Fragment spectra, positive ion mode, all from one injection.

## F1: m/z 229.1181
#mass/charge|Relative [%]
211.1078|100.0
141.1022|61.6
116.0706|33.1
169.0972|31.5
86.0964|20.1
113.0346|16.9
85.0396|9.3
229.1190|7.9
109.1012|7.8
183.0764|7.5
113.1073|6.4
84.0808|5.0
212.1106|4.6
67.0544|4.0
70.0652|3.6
Likely formula C10H16N2O4 ([M+H]+, ion C10H17N2O4+). Class: Carboxylic acids and derivatives. Estimated probability 1.00. RT 1.0 min.
Candidates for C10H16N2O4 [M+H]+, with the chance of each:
- CC(C)CC1NC(=O)C(CC(=O)O)NC1=O (0.23)
- not listed (0.77)
Peaks:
- 229.1190 precursor
- 211.1078 C10H15N2O3+ loss of H2O
- 183.0764 C8H11N2O3+ loss of C2H6O
- 169.0972 C8H13N2O2+ loss of C2H4O2
- 141.1022 C7H13N2O+ loss of C3H4O3
- 116.0706 C5H10NO2+
- 113.1073 C6H13N2+
- 113.0346 C4H5N2O2+
- 109.1012 C8H13+
- 86.0964 C5H12N+
- 85.0396 C3H5N2O+
- 84.0808 C5H10N+

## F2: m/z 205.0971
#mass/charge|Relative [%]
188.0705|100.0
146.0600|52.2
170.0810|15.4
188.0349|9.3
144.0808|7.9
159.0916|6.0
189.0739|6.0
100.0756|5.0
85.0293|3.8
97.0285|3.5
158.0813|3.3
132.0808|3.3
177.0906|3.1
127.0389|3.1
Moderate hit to Tryptophan, NC(Cc1c[nH]c2ccccc12)C(=O)O; C11H12N2O2 as [M+H]+. The formula is firmer than the structure. Ambiguous: O=C(O)CNCc1c[nH]c2ccccc12 fits too. Belongs to Organoheterocyclic compounds / Indoles and derivatives. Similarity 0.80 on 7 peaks. RT 0.8 min.
Peaks:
- 188.0705 C11H10NO2+ loss of NH3
- 159.0916 C10H11N2+ loss of CH2O2
- 146.0600 C9H8NO+ loss of C2H5NO
- 144.0808 C10H10N+ loss of CH3NO2
- 132.0808 C9H10N+ loss of C2H3NO2

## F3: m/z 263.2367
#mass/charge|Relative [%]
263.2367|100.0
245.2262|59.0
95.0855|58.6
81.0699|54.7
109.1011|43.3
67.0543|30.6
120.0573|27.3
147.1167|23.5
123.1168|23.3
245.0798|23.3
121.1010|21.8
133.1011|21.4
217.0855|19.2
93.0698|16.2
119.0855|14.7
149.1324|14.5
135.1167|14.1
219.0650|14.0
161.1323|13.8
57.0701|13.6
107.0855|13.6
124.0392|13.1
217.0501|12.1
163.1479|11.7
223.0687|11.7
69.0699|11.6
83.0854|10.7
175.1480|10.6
The ion is C18H31O+. Class: Fatty Acyls. Estimated probability 1.00. RT 0.6 min.
Peaks:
- 263.2367 precursor
- 245.2262 C18H29+ loss of H2O
- 175.1480 C13H19+ loss of C5H12O
- 163.1479 C12H19+
- 161.1323 C12H17+
- 149.1324 C11H17+
- 147.1167 C11H15+
- 135.1167 C10H15+
- 133.1011 C10H13+
- 123.1168 C9H15+
- 121.1010 C9H13+
- 119.0855 C9H11+
- 109.1011 C8H13+
- 107.0855 C8H11+
- 95.0855 C7H11+
- 93.0698 C7H9+
- 83.0854 C6H11+
- 81.0699 C6H9+
- 69.0699 C5H9+
- 67.0543 C5H7+
- 57.0701 C4H9+

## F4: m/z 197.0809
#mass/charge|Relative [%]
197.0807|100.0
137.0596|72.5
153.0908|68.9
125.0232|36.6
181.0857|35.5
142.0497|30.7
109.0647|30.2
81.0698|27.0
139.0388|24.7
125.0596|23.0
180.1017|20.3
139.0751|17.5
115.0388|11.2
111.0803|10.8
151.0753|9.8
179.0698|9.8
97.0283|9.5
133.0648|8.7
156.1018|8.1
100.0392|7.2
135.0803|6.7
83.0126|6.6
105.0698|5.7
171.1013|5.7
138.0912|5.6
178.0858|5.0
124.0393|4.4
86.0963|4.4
The ion is C10H13O4+. Estimated probability 0.99. RT 0.6 min.
Peaks:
- 197.0807 precursor
- 179.0698 C10H11O3+ loss of H2O
- 153.0908 C9H13O2+ loss of CO2
- 151.0753 C9H11O2+ loss of CH2O2
- 139.0751 C8H11O2+ loss of C2H2O2
- 139.0388 C7H7O3+ loss of C3H6O
- 137.0596 C8H9O2+ loss of C2H4O2
- 135.0803 C9H11O+ loss of CH2O3
- 133.0648 C9H9O+ loss of CH2O2 + H2O
- 125.0596 C7H9O2+ loss of C3H4O2
- 125.0232 C6H5O3+ loss of C4H8O
- 115.0388 C5H7O3+ loss of C5H6O
- 111.0803 C7H11O+ loss of C3H2O3
- 109.0647 C7H9O+ loss of C3H4O3
- 105.0698 C8H9+ loss of C2H4O4
- 97.0283 C5H5O2+
- 83.0126 C4H3O2+
- 81.0698 C6H9+

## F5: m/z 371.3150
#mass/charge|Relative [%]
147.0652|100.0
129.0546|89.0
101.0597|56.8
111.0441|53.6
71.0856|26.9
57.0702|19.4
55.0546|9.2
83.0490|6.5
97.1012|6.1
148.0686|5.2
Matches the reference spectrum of Di(2-ethylhexyl) adipate. Formula C22H42O4, ion [M+H]+, structure CCCCC(CC)COC(=O)CCCCC(=O)OCC(CC)CCCC. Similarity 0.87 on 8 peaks. RT 0.9 min.
Peaks:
- 147.0652 C6H11O4+
- 129.0546 C6H9O3+
- 111.0441 C6H7O2+
- 101.0597 C5H9O2+
- 83.0490 C5H7O+
- 71.0856 C5H11+
- 57.0702 C4H9+ (piece *CCCC)
- 55.0546 C4H7+

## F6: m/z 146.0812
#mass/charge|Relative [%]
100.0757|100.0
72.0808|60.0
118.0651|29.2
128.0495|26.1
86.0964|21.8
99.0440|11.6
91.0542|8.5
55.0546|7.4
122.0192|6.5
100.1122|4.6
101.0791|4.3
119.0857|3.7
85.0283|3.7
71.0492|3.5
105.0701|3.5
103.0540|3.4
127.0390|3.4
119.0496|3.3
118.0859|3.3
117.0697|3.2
Likely formula C6H11NO3 ([M+H]+, ion C6H12NO3+). Class: Carboxylic acids and derivatives. Estimated probability 0.97. RT 0.7 min.
Candidates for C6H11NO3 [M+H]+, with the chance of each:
- 2-formamido-3-methylbutanoic acid, CC(C)C(NC=O)C(=O)O (0.48)
- not listed (0.52)
Peaks:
- 100.0757 C5H10NO+ loss of CH2O2
- 99.0440 C5H7O2+ loss of CH5NO
- 72.0808 C4H10N+ loss of C2H2O3
- 55.0546 C4H7+ loss of C2H5NO3

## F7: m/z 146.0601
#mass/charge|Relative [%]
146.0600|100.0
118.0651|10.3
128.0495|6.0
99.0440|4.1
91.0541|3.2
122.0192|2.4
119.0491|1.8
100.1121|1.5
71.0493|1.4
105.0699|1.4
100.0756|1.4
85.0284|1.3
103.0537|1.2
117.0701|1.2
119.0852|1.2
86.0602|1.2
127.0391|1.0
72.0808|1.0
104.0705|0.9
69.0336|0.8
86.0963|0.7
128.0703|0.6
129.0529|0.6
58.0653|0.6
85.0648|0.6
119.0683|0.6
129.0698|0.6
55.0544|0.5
The ion is C9H8NO+. Estimated probability 1.00. RT 0.6 min.
Peaks:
- 146.0600 precursor
- 128.0495 C9H6N+ loss of H2O
- 119.0491 C8H7O+ loss of HCN
- 118.0651 C8H8N+ loss of CO
- 103.0537 C8H7+ loss of HNCO
- 91.0541 C7H7+ loss of C2HNO
- 69.0336 C4H5O+ loss of C5H3N

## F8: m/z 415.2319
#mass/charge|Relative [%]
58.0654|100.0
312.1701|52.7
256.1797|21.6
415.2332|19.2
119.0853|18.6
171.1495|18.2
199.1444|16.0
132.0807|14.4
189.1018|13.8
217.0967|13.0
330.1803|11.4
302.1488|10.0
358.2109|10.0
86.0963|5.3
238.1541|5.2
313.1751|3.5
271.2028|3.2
Tentative: Tentoxin (C22H30N4O4, [M+H]+), CC(C)CC1NC(=O)C(C)N(C)C(=O)CNC(=O)C(=Cc2ccccc2)N(C)C1=O, or a close isomer. (Organic acids and derivatives > Carboxylic acids and derivatives). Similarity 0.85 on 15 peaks. RT 0.8 min.
Peaks:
- 415.2332 precursor
- 330.1803 C18H24N3O3+ loss of C4H7NO
- 312.1701 C18H22N3O2+
- 238.1541 C12H20N3O2+
- 217.0967 C12H13N2O2+
- 199.1444 C10H19N2O2+
- 189.1018 C11H13N2O+
- 171.1495 C9H19N2O+
- 132.0807 C9H10N+
- 86.0963 C5H12N+
- 58.0654 C3H8N+

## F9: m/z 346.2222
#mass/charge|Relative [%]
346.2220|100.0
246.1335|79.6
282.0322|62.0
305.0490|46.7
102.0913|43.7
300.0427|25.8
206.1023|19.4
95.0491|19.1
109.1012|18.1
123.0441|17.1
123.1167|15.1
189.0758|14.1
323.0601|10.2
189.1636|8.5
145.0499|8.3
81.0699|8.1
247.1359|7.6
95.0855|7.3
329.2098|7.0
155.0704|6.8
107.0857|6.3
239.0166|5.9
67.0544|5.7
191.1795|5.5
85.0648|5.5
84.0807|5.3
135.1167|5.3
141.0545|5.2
Likely formula C17H31NO6 ([M+H]+, ion C17H32NO6+). Estimated probability 0.92. RT 0.7 min.
Candidates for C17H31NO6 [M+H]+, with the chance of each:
- CC1(C)CC(O)CC(C)(C)N1CCOC(=O)CCC(=O)OCCO (in silico) (0.09)
- COC(=O)CC(OCCN1C(C)(C)CC(O)CC1(C)C)C(=O)OC (0.04)
- not listed (0.87)
Peaks:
- 346.2220 precursor
- 246.1335 C11H20NO5+
- 206.1023 C8H16NO5+
- 191.1795 C14H23+
- 189.1636 C14H21+
- 189.0758 C8H13O5+
- 155.0704 C8H11O3+
- 145.0499 C6H9O4+
- 141.0545 C7H9O3+
- 135.1167 C10H15+
- 123.1167 C9H15+
- 123.0441 C7H7O2+
- 109.1012 C8H13+
- 107.0857 C8H11+
- 102.0913 C5H12NO+
- 95.0855 C7H11+
- 95.0491 C6H7O+
- 85.0648 C5H9O+
- 84.0807 C5H10N+
- 81.0699 C6H9+
- 67.0544 C5H7+

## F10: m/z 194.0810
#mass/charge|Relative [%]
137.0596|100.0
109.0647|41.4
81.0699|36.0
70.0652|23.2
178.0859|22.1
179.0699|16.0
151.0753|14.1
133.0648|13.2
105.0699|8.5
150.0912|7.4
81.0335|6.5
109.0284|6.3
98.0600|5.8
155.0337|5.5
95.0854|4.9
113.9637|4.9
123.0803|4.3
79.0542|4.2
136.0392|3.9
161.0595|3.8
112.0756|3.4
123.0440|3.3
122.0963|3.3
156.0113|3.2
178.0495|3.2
The ion is C10H12NO3+. Estimated probability 0.96. RT 0.7 min.
Peaks:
- 151.0753 C9H11O2+ loss of HNCO
- 150.0912 C9H12NO+ loss of CO2
- 137.0596 C8H9O2+ loss of C2H3NO
- 133.0648 C9H9O+ loss of CH3NO2
- 123.0803 C8H11O+ loss of C2HNO2
- 109.0647 C7H9O+ loss of C3H3NO2
- 109.0284 C6H5O2+ loss of C4H7NO
- 105.0699 C8H9+ loss of C2H3NO3
- 98.0600 C5H8NO+ loss of C5H4O2
- 95.0854 C7H11+ loss of C3HNO3
- 81.0699 C6H9+
- 81.0335 C5H5O+
- 79.0542 C6H7+
- 70.0652 C4H8N+

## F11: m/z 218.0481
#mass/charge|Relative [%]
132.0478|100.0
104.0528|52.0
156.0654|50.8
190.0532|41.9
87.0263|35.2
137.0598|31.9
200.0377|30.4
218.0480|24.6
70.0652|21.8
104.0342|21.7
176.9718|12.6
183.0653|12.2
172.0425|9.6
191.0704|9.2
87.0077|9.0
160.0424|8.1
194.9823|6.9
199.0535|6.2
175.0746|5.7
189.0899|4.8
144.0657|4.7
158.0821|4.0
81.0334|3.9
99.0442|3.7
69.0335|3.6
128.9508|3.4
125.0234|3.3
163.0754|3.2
Best ion formula, uncertain: C8H12NO4S+. Estimated probability 0.78. RT 1.0 min.
Peaks:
- 218.0480 precursor
- 200.0377 C8H10NO3S+ loss of H2O
- 190.0532 C7H12NO3S+ loss of CO
- 172.0425 C7H10NO2S+ loss of CH2O2
- 160.0424 C6H10NO2S+ loss of C2H2O2
- 156.0654 C7H10NO3+ loss of CH2OS
- 144.0657 C6H10NO3+ loss of C2H2OS
- 137.0598 C8H9O2+ loss of H3NO2S
- 132.0478 C5H10NOS+ loss of C3H2O3
- 104.0528 C4H10NS+
- 104.0342 C3H6NO3+
- 87.0263 C4H7S+
- 87.0077 C3H3O3+
- 70.0652 C4H8N+

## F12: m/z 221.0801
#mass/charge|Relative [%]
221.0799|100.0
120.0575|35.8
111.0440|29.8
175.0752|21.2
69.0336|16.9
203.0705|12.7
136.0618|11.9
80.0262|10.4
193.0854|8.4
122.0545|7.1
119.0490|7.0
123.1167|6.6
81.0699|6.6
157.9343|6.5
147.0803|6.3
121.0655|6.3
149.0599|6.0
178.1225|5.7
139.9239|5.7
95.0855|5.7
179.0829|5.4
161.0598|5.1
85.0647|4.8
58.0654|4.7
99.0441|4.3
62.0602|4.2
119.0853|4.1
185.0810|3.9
The ion is C12H13O4+. Estimated probability 0.99. RT 0.8 min.
Peaks:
- 221.0799 precursor
- 203.0705 C12H11O3+ loss of H2O
- 193.0854 C11H13O3+ loss of CO
- 175.0752 C11H11O2+ loss of CH2O2
- 161.0598 C10H9O2+ loss of C2H4O2
- 149.0599 C9H9O2+ loss of C3H4O2
- 147.0803 C10H11O+ loss of C2H2O3
- 121.0655 C8H9O+
- 120.0575 C8H8O+•
- 119.0853 C9H11+
- 119.0490 C8H7O+
- 111.0440 C6H7O2+
- 99.0441 C5H7O2+
- 85.0647 C5H9O+
- 81.0699 C6H9+
- 80.0262 C5H4O+•
- 69.0336 C4H5O+

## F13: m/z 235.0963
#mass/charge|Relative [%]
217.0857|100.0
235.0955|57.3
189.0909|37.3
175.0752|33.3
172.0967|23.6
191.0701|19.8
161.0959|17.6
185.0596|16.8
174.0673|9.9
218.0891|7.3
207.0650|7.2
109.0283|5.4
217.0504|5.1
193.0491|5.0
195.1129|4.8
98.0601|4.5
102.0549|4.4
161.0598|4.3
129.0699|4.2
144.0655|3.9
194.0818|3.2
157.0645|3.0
Likely formula C13H14O4 ([M+H]+, ion C13H15O4+). Estimated probability 0.96. RT 0.7 min.
Peaks:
- 235.0955 precursor
- 217.0857 C13H13O3+ loss of H2O
- 207.0650 C11H11O4+ loss of C2H4
- 193.0491 C10H9O4+ loss of C3H6
- 191.0701 C11H11O3+ loss of C2H4O
- 189.0909 C12H13O2+ loss of CH2O2
- 185.0596 C12H9O2+ loss of CH6O2
- 175.0752 C11H11O2+ loss of C2H4O2
- 161.0959 C11H13O+ loss of C2H2O3
- 161.0598 C10H9O2+ loss of C3H6O2
- 129.0699 C10H9+
- 109.0283 C6H5O2+

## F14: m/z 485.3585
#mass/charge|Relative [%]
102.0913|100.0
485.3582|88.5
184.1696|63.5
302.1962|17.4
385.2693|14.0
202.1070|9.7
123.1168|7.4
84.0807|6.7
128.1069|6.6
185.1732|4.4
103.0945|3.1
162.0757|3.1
Likely formula C26H48N2O6 ([M+H]+, ion C26H49N2O6+). Class: Piperidines. Estimated probability 0.98. RT 1.0 min.
Candidates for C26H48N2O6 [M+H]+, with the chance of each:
- CC1(C)CC(OC(=O)CCC(=O)OC2CC(C)(C)N(CCO)C(C)(C)C2)CC(C)(C)N1CCO (0.49)
- CCON1C(C)(C)CC(OC(=O)CCC(=O)OC2CC(C)(C)N(OCC)C(C)(C)C2)CC1(C)C (0.05)
- not listed (0.46)
Peaks:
- 485.3582 precursor
- 385.2693 C20H37N2O5+
- 302.1962 C15H28NO5+
- 202.1070 C9H16NO4+
- 184.1696 C11H22NO+
- 128.1069 C7H14NO+
- 123.1168 C9H15+
- 102.0913 C5H12NO+
- 84.0807 C5H10N+

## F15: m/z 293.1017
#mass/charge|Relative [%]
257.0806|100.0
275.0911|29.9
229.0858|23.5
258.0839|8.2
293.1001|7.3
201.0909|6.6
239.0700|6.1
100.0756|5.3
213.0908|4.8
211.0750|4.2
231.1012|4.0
[M+H]+, C15H16O6, COc1cc(O)c2c(c1)C1=CC(O)C(O)CC1(C)OC2=O, Altenuene [level 2]. Belongs to Organoheterocyclic compounds / Benzopyrans. RT 0.8 min.
Peaks:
- 293.1001 precursor
- 275.0911 C15H15O5+ loss of H2O
- 257.0806 C15H13O4+ loss of 2 H2O
- 239.0700 C15H11O3+ loss of 3 H2O
- 231.1012 C14H15O3+ loss of CH2O3
- 229.0858 C14H13O3+ loss of CH2O2 + H2O
- 213.0908 C14H13O2+ loss of CH4O4
- 211.0750 C14H11O2+ loss of CH6O4
- 201.0909 C13H13O2+ loss of C2H4O4

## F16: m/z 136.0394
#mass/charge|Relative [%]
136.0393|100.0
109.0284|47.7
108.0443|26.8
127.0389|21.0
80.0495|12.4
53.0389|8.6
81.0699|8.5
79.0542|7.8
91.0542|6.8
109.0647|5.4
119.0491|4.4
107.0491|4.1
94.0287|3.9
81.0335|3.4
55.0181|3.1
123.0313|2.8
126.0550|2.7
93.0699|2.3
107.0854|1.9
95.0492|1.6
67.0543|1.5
The ion is C7H6NO2+. May be an in-source fragment. Estimated probability 0.98. RT 1.0 min.
Peaks:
- 136.0393 precursor
- 109.0284 C6H5O2+ loss of HCN
- 108.0443 C6H6NO+ loss of CO
- 94.0287 C5H4NO+ loss of C2H2O
- 81.0335 C5H5O+ loss of C2HNO
- 80.0495 C5H6N+ loss of C2O2
- 55.0181 C3H3O+ loss of C4H3NO
- 53.0389 C4H5+ loss of C3HNO2

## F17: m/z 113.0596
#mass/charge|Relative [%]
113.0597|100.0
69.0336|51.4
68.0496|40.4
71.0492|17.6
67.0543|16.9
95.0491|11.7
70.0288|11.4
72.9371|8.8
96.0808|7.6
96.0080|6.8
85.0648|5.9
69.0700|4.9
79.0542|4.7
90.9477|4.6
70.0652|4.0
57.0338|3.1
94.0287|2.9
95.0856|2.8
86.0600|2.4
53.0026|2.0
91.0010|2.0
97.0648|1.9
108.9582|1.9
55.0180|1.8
The ion is C6H9O2+. May be an in-source fragment. Estimated probability 1.00. RT 0.6 min.
Peaks:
- 113.0597 precursor
- 95.0491 C6H7O+ loss of H2O
- 85.0648 C5H9O+ loss of CO
- 71.0492 C4H7O+ loss of C2H2O
- 69.0700 C5H9+ loss of CO2
- 69.0336 C4H5O+ loss of C2H4O
- 67.0543 C5H7+ loss of CH2O2
- 57.0338 C3H5O+ loss of C3H4O

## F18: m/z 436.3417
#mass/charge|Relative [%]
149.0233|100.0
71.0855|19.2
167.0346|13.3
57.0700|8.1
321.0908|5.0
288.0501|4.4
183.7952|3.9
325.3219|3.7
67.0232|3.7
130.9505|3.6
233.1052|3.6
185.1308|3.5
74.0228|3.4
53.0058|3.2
Likely formula C26H42O4 ([M+NH4]+, ion C26H46NO4+). Class: Benzene and substituted derivatives. Estimated probability 0.91. RT 0.8 min.
Candidates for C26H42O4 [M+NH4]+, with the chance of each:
- Dinonyl phthalate, CCCCCCCCCOC(=O)c1ccccc1C(=O)OCCCCCCCCC (0.11)
- Octyl decyl phthalate, CCCCCCCCCCOC(=O)c1ccccc1C(=O)OCCCCCCCC (0.05)
- 1-O-heptyl 2-O-undecyl benzene-1,2-dicarboxylate, CCCCCCCCCCCOC(=O)c1ccccc1C(=O)OCCCCCCC (0.04)
- bis(2-ethylheptyl) benzene-1,2-dicarboxylate, CCCCCC(CC)COC(=O)c1ccccc1C(=O)OCC(CC)CCCCC (0.03)
- not listed (0.77)
Peaks:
- 167.0346 C8H7O4+
- 149.0233 C8H5O3+
- 71.0855 C5H11+
- 57.0700 C4H9+

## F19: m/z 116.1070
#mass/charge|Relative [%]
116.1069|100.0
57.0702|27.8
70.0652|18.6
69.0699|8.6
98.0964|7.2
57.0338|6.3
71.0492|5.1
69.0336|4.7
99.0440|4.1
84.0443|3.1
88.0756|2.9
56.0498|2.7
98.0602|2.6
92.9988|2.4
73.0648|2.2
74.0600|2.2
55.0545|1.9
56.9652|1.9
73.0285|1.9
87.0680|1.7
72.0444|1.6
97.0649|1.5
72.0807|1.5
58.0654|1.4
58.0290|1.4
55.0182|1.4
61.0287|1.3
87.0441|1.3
The ion is C6H14NO+. Estimated probability 1.00. RT 1.1 min.
Peaks:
- 116.1069 precursor
- 98.0964 C6H12N+ loss of H2O
- 88.0756 C4H10NO+ loss of C2H4
- 74.0600 C3H8NO+ loss of C3H6
- 73.0648 C4H9O+ loss of C2H5N
- 72.0807 C4H10N+ loss of C2H4O
- 72.0444 C3H6NO+ loss of C3H8
- 71.0492 C4H7O+ loss of C2H7N
- 70.0652 C4H8N+ loss of C2H6O
- 69.0699 C5H9+ loss of CH5NO
- 58.0654 C3H8N+ loss of C3H6O
- 58.0290 C2H4NO+ loss of C4H10
- 57.0702 C4H9+ loss of C2H5NO
- 57.0338 C3H5O+ loss of C3H9N
- 56.0498 C3H6N+ loss of C3H8O
- 55.0545 C4H7+ loss of C2H7NO
- 55.0182 C3H3O+ loss of C3H11N

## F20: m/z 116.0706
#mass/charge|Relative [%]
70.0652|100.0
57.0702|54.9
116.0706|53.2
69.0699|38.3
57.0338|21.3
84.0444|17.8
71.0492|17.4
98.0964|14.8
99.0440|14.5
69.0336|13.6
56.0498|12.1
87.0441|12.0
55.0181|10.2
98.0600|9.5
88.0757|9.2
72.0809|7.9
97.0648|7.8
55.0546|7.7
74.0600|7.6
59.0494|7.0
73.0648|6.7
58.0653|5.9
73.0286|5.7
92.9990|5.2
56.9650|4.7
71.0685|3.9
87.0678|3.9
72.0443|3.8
The ion is C5H10NO2+. Estimated probability 1.00. RT 0.8 min.
Peaks:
- 116.0706 precursor
- 99.0440 C5H7O2+ loss of NH3
- 98.0600 C5H8NO+ loss of H2O
- 88.0757 C4H10NO+ loss of CO
- 87.0441 C4H7O2+ loss of CH3N
- 84.0444 C4H6NO+ loss of CH4O
- 74.0600 C3H8NO+ loss of C2H2O
- 73.0648 C4H9O+ loss of HNCO
- 73.0286 C3H5O2+ loss of C2H5N
- 72.0809 C4H10N+ loss of CO2
- 71.0492 C4H7O+ loss of CH3NO
- 70.0652 C4H8N+ loss of CH2O2
- 69.0336 C4H5O+ loss of CH5NO
- 59.0494 C3H7O+ loss of C2H3NO
- 58.0653 C3H8N+ loss of C2H2O2
- 57.0702 C4H9+ loss of CHNO2
- 57.0338 C3H5O+ loss of C2H5NO
- 56.0498 C3H6N+ loss of C2H4O2
- 55.0546 C4H7+ loss of CH3NO2
- 55.0181 C3H3O+ loss of C2H7NO

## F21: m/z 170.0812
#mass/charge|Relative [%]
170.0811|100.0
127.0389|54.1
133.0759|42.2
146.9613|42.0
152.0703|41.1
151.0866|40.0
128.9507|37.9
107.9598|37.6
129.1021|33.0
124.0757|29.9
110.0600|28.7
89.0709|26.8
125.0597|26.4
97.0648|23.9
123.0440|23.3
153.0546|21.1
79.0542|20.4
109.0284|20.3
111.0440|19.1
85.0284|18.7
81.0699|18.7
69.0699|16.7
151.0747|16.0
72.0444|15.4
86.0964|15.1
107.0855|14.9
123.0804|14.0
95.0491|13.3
The ion is C8H12NO3+. Estimated probability 0.90. RT 0.7 min.
Peaks:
- 170.0811 precursor
- 153.0546 C8H9O3+ loss of NH3
- 152.0703 C8H10NO2+ loss of H2O
- 127.0389 C6H7O3+ loss of C2H5N
- 125.0597 C7H9O2+ loss of CH3NO
- 124.0757 C7H10NO+ loss of CH2O2
- 123.0440 C7H7O2+ loss of CH5NO
- 111.0440 C6H7O2+ loss of C2H5NO
- 110.0600 C6H8NO+ loss of C2H4O2
- 109.0284 C6H5O2+ loss of C2H7NO
- 97.0648 C6H9O+ loss of C2H3NO2
- 95.0491 C6H7O+ loss of C2H5NO2
- 86.0964 C5H12N+ loss of C3O3
- 85.0284 C4H5O2+ loss of C4H7NO
- 81.0699 C6H9+ loss of C2H3NO3
- 79.0542 C6H7+ loss of C2H5NO3
- 72.0444 C3H6NO+ loss of C5H6O2
- 69.0699 C5H9+

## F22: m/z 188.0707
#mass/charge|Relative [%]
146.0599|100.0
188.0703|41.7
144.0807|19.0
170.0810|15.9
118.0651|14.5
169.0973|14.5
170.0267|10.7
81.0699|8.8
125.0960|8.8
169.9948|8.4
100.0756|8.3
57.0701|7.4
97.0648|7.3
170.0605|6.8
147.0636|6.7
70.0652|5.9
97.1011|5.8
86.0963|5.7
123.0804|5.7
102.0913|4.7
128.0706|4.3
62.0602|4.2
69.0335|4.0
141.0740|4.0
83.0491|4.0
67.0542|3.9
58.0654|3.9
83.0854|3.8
The ion is C11H10NO2+. Estimated probability 0.99. RT 0.8 min.
Peaks:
- 188.0703 precursor
- 170.0605 C11H8NO+ loss of H2O
- 146.0599 C9H8NO+ loss of C2H2O
- 144.0807 C10H10N+ loss of CO2
- 118.0651 C8H8N+ loss of C3H2O2
- 83.0491 C5H7O+
- 69.0335 C4H5O+

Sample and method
Organism: Alternaria
Instrument: Q Exactive
Method: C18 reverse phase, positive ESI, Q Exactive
Time: 3 weeks
Extract: ethyl acetate
Material: fungal culture extract
Dataset: Chemical and Genetic Fungal Diversity
